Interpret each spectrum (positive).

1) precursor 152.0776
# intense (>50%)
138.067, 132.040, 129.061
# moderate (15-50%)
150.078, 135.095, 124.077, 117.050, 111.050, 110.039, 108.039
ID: No confident match or formula. Retention 3.6 min.

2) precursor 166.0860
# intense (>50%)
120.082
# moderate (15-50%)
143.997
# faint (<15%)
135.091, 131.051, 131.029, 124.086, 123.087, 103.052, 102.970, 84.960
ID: C9H12NO2+; most likely C9H11NO2 as [M+H]+. No structure assigned. Estimated probability 0.96. Retention 3.7 min.
Annotated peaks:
  m/z 120.082 C8H10N+ loss of CH2O2
Structure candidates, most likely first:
  0.12 Cinnamic acid, O=C(O)C=Cc1ccccc1 as [M+NH4]+
  0.10 Phenylalanine, NC(Cc1ccccc1)C(=O)O as [M+H]+
  0.78 none of these

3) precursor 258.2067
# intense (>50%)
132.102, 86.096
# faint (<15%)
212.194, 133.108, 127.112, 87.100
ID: C14H28NO3+; most likely C14H27NO3 as [M+H]+. No structure assigned. Estimated probability 0.99. Retention 3.8 min.
Annotated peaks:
  m/z 86.096 C5H12N+
  m/z 127.112 C8H15O+
  m/z 132.102 C6H14NO2+
Structure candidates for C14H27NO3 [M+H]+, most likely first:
  0.14 Leu-C8:0, CCCCCCCC(=O)NC(CC(C)C)C(=O)O
  0.06 3-methyl-2-(octanoylamino)pentanoic acid, CCCCCCCC(=O)NC(C(=O)O)C(C)CC (in silico)
  0.80 none of these

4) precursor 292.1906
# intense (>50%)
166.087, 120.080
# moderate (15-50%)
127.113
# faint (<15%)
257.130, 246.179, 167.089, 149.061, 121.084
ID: [M+H]+ of Phe-C8:0 (C17H25NO3); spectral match. C(CCCCCC)C(=O)NC(Cc1ccccc1)C(=O)O. Retention 3.9 min.
Annotated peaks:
  m/z 120.080 C8H10N+ phenylalanine immonium
  m/z 127.113 C8H15O+ from *C(=O)CCCCCCC
  m/z 166.087 C9H12NO2+ from *NC(Cc1ccccc1)C(=O)O

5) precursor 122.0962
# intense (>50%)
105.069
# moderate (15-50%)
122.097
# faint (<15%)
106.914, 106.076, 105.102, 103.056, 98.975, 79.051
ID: Ion formula C8H12N+; adduct and structure open. Estimated probability 1.00. Retention 4.8 min.
Annotated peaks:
  m/z 105.069 C8H9+ loss of NH3
  m/z 122.097 C8H12N+ (precursor)

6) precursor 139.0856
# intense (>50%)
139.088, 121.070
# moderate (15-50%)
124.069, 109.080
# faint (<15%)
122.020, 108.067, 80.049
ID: No annotation. Retention 5.0 min.

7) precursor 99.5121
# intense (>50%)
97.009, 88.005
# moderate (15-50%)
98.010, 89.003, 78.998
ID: Unknown. Retention 6.6 min.

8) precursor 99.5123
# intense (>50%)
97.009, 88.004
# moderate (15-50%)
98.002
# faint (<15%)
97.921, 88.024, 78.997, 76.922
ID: No annotation. Retention 7.1 min.

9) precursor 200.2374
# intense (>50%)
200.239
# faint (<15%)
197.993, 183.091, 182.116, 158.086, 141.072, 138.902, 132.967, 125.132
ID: Not annotated. Retention 9.4 min.

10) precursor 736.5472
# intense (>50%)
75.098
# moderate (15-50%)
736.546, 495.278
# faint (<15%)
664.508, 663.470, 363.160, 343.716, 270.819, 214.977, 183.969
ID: Unknown. Retention 9.9 min.

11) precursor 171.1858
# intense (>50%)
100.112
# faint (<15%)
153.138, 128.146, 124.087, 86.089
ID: C10H23N2+; most likely C10H22N2 as [M+H]+. No structure assigned. Estimated probability 0.92. Retention 10.0 min.
Annotated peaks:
  m/z 100.112 C6H14N+ loss of C4H9N

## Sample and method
Study organism: Escherichia coli
MS platform: maXis 4G
Material: culture supernatant
Medium: tryptic soy broth
Extract: solid-phase extraction, methanol eluate
Title: AMG Bloom Attack
